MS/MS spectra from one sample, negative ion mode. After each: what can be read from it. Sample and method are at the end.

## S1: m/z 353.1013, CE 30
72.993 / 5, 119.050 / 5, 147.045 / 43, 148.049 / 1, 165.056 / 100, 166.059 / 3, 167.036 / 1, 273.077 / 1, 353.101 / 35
Composition C18H18NaO6-; not identified further. Another ion of the same compound would help confirm this. Estimated probability 0.98. tR 7.0 min.
Peak formulas, by exact mass: 353.101 C18H18NaO6- (precursor) | 165.056 C9H9O3- | 147.045 C9H7O2- | 119.050 C8H7O- | 72.993 C2HO3-

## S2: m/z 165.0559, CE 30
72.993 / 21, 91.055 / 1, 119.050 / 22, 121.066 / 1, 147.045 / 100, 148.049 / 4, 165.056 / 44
Level 2: 3-phenyllactic acid | C9H10O3 | [M-H]- | O=C(O)C(O)Cc1ccccc1. Belongs to Phenylpropanoids and polyketides / Phenylpropanoic acids. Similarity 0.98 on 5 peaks. Possibly an in-source product of S1. tR 7.0 min.
Peak formulas, by exact mass: 165.056 C9H9O3- (precursor) | 147.045 C9H7O2- (loss of H2O) | 119.050 C8H7O- (loss of CH2O2) | 91.055 C7H7- (*Cc1ccccc1) | 72.993 C2HO3- (loss of C7H8)

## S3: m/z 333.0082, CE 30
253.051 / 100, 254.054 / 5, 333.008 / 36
Likely formula C15H10O7S ([M-H]-, ion C15H9O7S-). Estimated probability 0.99. tR 7.1 min.
Peak formulas, by exact mass: 333.008 C15H9O7S- (precursor) | 253.051 C15H9O4- (loss of SO3)
Ranked candidates for C15H10O7S [M-H]-: Daidzein 4'-sulfate, O=c1c(-c2ccc(OS(=O)(=O)O)cc2)coc2cc(O)ccc12, p=0.10 | [3-(4-hydroxyphenyl)-4-oxochromen-7-yl] hydrogen sulfate, O=c1c(-c2ccc(O)cc2)coc2cc(OS(=O)(=O)O)ccc12, p=0.03 | not listed, p=0.87

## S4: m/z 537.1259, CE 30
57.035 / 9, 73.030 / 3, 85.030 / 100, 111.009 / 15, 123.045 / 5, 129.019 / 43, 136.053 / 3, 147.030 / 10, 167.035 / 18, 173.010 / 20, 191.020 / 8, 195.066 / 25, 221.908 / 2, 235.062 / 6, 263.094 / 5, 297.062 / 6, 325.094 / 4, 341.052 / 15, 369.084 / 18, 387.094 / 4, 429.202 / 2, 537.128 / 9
Likely formula C24H26O14 ([M-H]-, ion C24H25O14-). Estimated probability 0.98. tR 7.1 min.
Peak formulas, by exact mass: 537.128 C24H25O14- (precursor) | 387.094 C16H19O11- | 369.084 C16H17O10- | 341.052 C14H13O10- | 325.094 C15H17O8- | 297.062 C13H13O8- | 235.062 C12H11O5- | 195.066 C10H11O4- | 191.020 C6H7O7- | 173.010 C6H5O6- | 167.035 C8H7O4- | 147.030 C5H7O5- | 129.019 C5H5O4- | 123.045 C7H7O2- | 111.009 C5H3O3- | 85.030 C4H5O2- | 57.035 C3H5O-

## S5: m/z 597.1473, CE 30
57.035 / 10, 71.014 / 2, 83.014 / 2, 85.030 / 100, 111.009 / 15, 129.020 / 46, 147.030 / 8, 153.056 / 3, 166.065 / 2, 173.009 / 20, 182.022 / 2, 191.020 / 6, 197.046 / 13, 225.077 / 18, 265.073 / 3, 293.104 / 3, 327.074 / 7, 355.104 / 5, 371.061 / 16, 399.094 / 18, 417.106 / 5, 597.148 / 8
Likely formula C24H26O14 ([M+CH3COO]-, ion C26H29O16-). Another ion of the same compound would help confirm this. Estimated probability 0.80. tR 7.1 min.
Peak formulas, by exact mass: 597.148 C26H29O16- (precursor) | 417.106 C17H21O12- | 399.094 C17H19O11- | 371.061 C15H15O11- | 355.104 C16H19O9- | 327.074 C14H15O9- | 225.077 C11H13O5- | 197.046 C9H9O5- | 191.020 C6H7O7- | 173.009 C6H5O6- | 147.030 C5H7O5- | 129.020 C5H5O4- | 111.009 C5H3O3- | 85.030 C4H5O2- | 57.035 C3H5O-

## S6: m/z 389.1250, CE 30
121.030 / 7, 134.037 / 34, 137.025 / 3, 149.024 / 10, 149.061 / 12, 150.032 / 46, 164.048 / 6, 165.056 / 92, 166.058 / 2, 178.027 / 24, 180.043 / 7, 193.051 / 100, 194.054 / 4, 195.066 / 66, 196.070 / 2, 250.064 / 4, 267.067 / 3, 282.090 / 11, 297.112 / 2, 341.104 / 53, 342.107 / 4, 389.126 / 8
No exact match. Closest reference: 3-methoxy-4-[2-methoxy-4-(1,2,3-trihydroxypropyl)phenoxy]benzoic acid, COc1cc(C(=O)O)ccc1Oc1ccc(C(O)C(O)CO)cc1OC ([M-H]- 363.1085), shifted by +26.0157 (+C2H2). Formula C20H22O8, [M-H]-. Most simply C2H2 more (two carbons and a double bond), position undetermined. Treat the relationship as a lead only. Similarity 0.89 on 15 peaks. tR 7.2 min.
Peak formulas, by exact mass: 389.126 C20H21O8- (precursor) | 341.104 C19H17O6- (loss of CH4O2) | 297.112 C18H17O4- (loss of C2H4O4) | 282.090 C17H14O4-• | 195.066 C10H11O4- | 193.051 C10H9O4- | 178.027 C9H6O4-• | 165.056 C9H9O3- | 150.032 C8H6O3-• | 149.061 C9H9O2- | 149.024 C8H5O3- | 134.037 C8H6O2-• | 121.030 C7H5O2-

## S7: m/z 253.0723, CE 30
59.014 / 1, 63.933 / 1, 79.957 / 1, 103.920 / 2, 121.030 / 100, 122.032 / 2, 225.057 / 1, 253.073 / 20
Best ion formula, uncertain: C12H13O6-. Estimated probability 0.67. tR 7.2 min.
Peak formulas, by exact mass: 253.073 C12H13O6- (precursor) | 121.030 C7H5O2-
Ranked candidates for C12H14O6 [M-H]-: 4-[2-(2-hydroxyethoxy)ethoxycarbonyl]benzoic acid, O=C(O)c1ccc(C(=O)OCCOCCO)cc1, p=0.18 | 4-(2,4-dihydroxybutoxycarbonyl)benzoic acid, O=C(O)c1ccc(C(=O)OCC(O)CCO)cc1, p=0.03 | not listed, p=0.79

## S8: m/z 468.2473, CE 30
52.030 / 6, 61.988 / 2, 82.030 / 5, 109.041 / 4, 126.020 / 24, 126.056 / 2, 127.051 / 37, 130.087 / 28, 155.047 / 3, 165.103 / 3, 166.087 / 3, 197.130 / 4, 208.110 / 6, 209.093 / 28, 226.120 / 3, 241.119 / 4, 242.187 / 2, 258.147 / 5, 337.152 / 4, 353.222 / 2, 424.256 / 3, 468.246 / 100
Likely formula C21H35N5O7 ([M-H]-, ion C21H34N5O7-). Class: Polypeptides. Estimated probability 0.99. tR 7.3 min.
Peak formulas, by exact mass: 468.246 C21H34N5O7- (precursor) | 424.256 C20H34N5O5- (loss of CO2) | 337.152 C15H21N4O5- | 258.147 C11H20N3O4- | 242.187 C12H24N3O2- | 241.119 C11H17N2O4- | 226.120 C10H16N3O3- | 209.093 C10H13N2O3- | 208.110 C10H14N3O2- | 197.130 C10H17N2O2- | 166.087 C9H12NO2- | 165.103 C9H13N2O- | 155.047 C6H7N2O3- | 130.087 C6H12NO2- | 127.051 C5H7N2O2- | 126.056 C6H8NO2- | 126.020 C5H4NO3- | 109.041 C5H5N2O- | 82.030 C4H4NO-

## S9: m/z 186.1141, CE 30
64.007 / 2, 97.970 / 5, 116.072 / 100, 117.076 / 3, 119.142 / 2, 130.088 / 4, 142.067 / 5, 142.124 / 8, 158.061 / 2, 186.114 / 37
Likely formula C9H17NO3 ([M-H]-, ion C9H16NO3-). Class: Carboxylic acids and derivatives. Estimated probability 1.00. tR 7.3 min.
Peak formulas, by exact mass: 186.114 C9H16NO3- (precursor) | 142.124 C8H16NO- (loss of CO2) | 130.088 C6H12NO2- (loss of C3H4O) | 116.072 C5H10NO2- (loss of C4H6O)

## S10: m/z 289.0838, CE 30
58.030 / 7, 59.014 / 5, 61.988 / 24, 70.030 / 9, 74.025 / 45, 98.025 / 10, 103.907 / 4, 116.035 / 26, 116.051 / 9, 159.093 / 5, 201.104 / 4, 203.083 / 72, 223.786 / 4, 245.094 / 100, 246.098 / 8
Composition C14H13N2O5-; not identified further. Class: Carboxylic acids and derivatives. Estimated probability 1.00. tR 7.3 min.
Peak formulas, by exact mass: 245.094 C13H13N2O3- (loss of CO2) | 203.083 C11H11N2O2- (loss of C3H2O3) | 201.104 C12H13N2O- (loss of C2O4) | 159.093 C10H11N2- | 116.051 C8H6N- | 116.035 C4H6NO3- | 98.025 C4H4NO2- | 74.025 C2H4NO2- | 70.030 C3H4NO- | 59.014 C2H3O2- | 58.030 C2H4NO-

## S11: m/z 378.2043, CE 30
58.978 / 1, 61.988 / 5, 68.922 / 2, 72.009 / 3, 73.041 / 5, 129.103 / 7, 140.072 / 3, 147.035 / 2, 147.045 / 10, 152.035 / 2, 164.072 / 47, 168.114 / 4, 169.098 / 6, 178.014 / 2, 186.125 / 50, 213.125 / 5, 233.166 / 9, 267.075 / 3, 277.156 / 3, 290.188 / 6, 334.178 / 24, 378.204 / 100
Composition C19H28N3O5-; not identified further. Class: Polypeptides. Estimated probability 1.00. tR 7.3 min.
Peak formulas, by exact mass: 378.204 C19H28N3O5- (precursor) | 334.178 C17H24N3O4- (loss of C2H4O) | 290.188 C16H24N3O2- (loss of C3H4O3) | 277.156 C15H21N2O3- | 233.166 C14H21N2O- | 213.125 C10H17N2O3- | 186.125 C8H16N3O2- | 169.098 C8H13N2O2- | 168.114 C8H14N3O- | 164.072 C9H10NO2- | 147.045 C9H7O2- | 140.072 C7H10NO2- | 129.103 C6H13N2O- | 73.041 C2H5N2O- | 72.009 C2H2NO2-

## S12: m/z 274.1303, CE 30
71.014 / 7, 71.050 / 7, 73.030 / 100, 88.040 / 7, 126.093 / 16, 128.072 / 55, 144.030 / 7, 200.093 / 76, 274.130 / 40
Composition C12H20NO6-; not identified further. Class: Carboxylic acids and derivatives. Estimated probability 0.99. tR 7.3 min.
Peak formulas, by exact mass: 274.130 C12H20NO6- (precursor) | 200.093 C9H14NO4- (loss of C3H6O2) | 144.030 C5H6NO4- | 128.072 C6H10NO2- | 126.093 C7H12NO- | 88.040 C3H6NO2- | 73.030 C3H5O2- | 71.050 C4H7O- | 71.014 C3H3O2-

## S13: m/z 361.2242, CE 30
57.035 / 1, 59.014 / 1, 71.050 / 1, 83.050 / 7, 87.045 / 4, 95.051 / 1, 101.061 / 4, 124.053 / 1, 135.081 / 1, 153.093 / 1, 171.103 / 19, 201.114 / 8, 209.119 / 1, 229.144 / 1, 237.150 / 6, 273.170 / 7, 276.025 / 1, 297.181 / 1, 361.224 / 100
Likely formula C18H34O7 ([M-H]-, ion C18H33O7-). Estimated probability 0.98. tR 7.3 min.
Peak formulas, by exact mass: 361.224 C18H33O7- (precursor) | 273.170 C14H25O5- (loss of C4H8O2) | 229.144 C12H21O4- | 201.114 C10H17O4- | 171.103 C9H15O3- | 153.093 C9H13O2- | 135.081 C9H11O- | 101.061 C5H9O2- | 95.051 C6H7O- | 87.045 C4H7O2- | 83.050 C5H7O- | 71.050 C4H7O- | 59.014 C2H3O2- | 57.035 C3H5O-

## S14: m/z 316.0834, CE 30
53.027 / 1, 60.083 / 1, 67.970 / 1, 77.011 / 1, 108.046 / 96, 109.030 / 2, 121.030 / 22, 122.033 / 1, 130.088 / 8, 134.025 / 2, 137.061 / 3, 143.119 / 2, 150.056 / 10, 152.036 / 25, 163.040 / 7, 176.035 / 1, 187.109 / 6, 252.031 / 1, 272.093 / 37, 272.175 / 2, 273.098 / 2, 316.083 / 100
Likely formula C16H15NO6 ([M-H]-, ion C16H14NO6-). Class: Benzene and substituted derivatives. Estimated probability 0.99. tR 7.3 min.
Peak formulas, by exact mass: 316.083 C16H14NO6- (precursor) | 272.093 C15H14NO4- (loss of CO2) | 163.040 C9H7O3- | 152.036 C7H6NO3- | 150.056 C8H8NO2- | 121.030 C7H5O2- | 108.046 C6H6NO-
Ranked candidates for C16H15NO6 [M-H]-: O=C(CCc1ccc(O)c(O)c1)Nc1ccc(O)cc1C(=O)O, p=0.11 | O=C(CCc1ccc(O)c(O)c1)Nc1cc(O)ccc1C(=O)O (in silico), p=0.08 | not listed, p=0.81

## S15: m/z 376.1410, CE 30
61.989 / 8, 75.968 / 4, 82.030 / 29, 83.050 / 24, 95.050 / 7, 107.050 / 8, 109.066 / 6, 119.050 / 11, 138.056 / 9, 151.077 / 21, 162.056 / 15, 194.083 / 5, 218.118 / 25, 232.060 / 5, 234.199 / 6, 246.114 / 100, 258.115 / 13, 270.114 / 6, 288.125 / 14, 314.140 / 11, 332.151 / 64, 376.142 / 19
Best ion formula, uncertain: C19H22NO7-. Estimated probability 0.73. tR 7.3 min.
Peak formulas, by exact mass: 376.142 C19H22NO7- (precursor) | 332.151 C18H22NO5- (loss of CO2) | 314.140 C18H20NO4- (loss of CH2O3) | 288.125 C16H18NO4- (loss of C3H4O3) | 270.114 C16H16NO3- | 258.115 C15H16NO3- | 246.114 C14H16NO3- | 218.118 C13H16NO2- | 162.056 C9H8NO2- | 151.077 C9H11O2- | 138.056 C7H8NO2- | 119.050 C8H7O- | 109.066 C7H9O- | 107.050 C7H7O- | 95.050 C6H7O- | 83.050 C5H7O- | 82.030 C4H4NO-
Ranked candidates for C19H23NO7 [M-H]-: Abybetaomicin B, CC1CC(C)C2(O)CC(=NO2)C2C(O)C3OC4=C(C(=O)OC42CC3C)C1=O, p=0.16 | not listed, p=0.84

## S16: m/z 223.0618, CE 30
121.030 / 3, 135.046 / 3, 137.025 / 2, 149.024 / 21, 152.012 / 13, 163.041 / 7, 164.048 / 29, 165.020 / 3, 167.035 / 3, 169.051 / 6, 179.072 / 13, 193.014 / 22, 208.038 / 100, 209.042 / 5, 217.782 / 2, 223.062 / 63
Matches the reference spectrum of Sinapic acid. Formula C11H12O5, ion [M-H]-, structure COc1cc(C=CC(=O)O)cc(OC)c1O. Class: Phenylpropanoids and polyketides / Cinnamic acids and derivatives. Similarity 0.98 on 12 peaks. tR 7.4 min.
Peak formulas, by exact mass: 223.062 C11H11O5- (precursor) | 208.038 C10H8O5-• | 193.014 C9H5O5- (loss of C2H6) | 179.072 C10H11O3- (loss of CO2) | 169.051 C8H9O4- (loss of C3H2O) | 167.035 C8H7O4- (loss of C3H4O) | 165.020 C8H5O4- (loss of C3H6O) | 164.048 C9H8O3-• | 163.041 C9H7O3- coumarate | 152.012 C7H4O4-• | 149.024 C8H5O3- (loss of C3H6O2) | 137.025 C7H5O3- (loss of C4H6O2) | 135.046 C8H7O2- (loss of C3H4O3) | 121.030 C7H5O2-

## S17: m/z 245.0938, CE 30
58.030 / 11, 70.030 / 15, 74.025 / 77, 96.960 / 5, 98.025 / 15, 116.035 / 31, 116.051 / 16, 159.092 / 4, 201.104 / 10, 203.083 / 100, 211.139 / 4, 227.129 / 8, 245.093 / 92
Neutral formula C13H14N2O3 ([M-H]-); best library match N-Acetyltryptophan, SMILES CC(=O)NC(Cc1c[nH]c2ccccc12)C(=O)O. Class: Carboxylic acids and derivatives. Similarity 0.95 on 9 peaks. tR 7.4 min.
Peak formulas, by exact mass: 245.093 C13H13N2O3- (precursor) | 203.083 C11H11N2O2- (loss of C2H2O) | 201.104 C12H13N2O- (loss of CO2) | 159.092 C10H11N2- (loss of C3H2O3) | 116.051 C8H6N- (*c1c[nH]c2ccccc12) | 116.035 C4H6NO3- (*C(NC(C)=O)C(=O)O) | 98.025 C4H4NO2- | 74.025 C2H4NO2- glycinate | 70.030 C3H4NO- | 58.030 C2H4NO-

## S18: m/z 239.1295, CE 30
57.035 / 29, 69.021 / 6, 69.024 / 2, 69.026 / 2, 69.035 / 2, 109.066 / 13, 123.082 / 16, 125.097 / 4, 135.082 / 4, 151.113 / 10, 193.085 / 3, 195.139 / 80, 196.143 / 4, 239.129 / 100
Likely formula C13H20O4 ([M-H]-, ion C13H19O4-). Estimated probability 0.99. tR 7.4 min.
Peak formulas, by exact mass: 239.129 C13H19O4- (precursor) | 195.139 C12H19O2- (loss of CO2) | 151.113 C10H15O- (loss of C3H4O3) | 135.082 C9H11O- | 125.097 C8H13O- | 123.082 C8H11O- | 109.066 C7H9O- | 57.035 C3H5O-

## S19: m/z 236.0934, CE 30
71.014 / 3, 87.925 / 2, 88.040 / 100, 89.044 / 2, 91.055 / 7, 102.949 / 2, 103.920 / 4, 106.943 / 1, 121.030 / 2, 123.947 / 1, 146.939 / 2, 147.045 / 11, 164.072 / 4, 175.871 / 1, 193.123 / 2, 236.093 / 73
C12H15NO4, seen as [M-H]-. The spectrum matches N-lactoyl-phenylalanine, CC(O)C(=O)NC(Cc1ccccc1)C(=O)O (MSI level 2). (Carboxylic acids and derivatives). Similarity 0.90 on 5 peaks. tR 7.4 min.
Peak formulas, by exact mass: 236.093 C12H14NO4- (precursor) | 164.072 C9H10NO2- (*NC(Cc1ccccc1)C(=O)O) | 147.045 C9H7O2- (*C(Cc1ccccc1)C(=O)O) | 91.055 C7H7- (*Cc1ccccc1) | 88.040 C3H6NO2- | 71.014 C3H3O2-

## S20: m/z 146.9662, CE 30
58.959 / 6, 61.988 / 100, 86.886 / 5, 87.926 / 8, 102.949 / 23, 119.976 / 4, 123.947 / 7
Unknown. tR 7.4 min.

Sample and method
Acquired on: Thermo Scientific Q Exactive Plus
MassIVE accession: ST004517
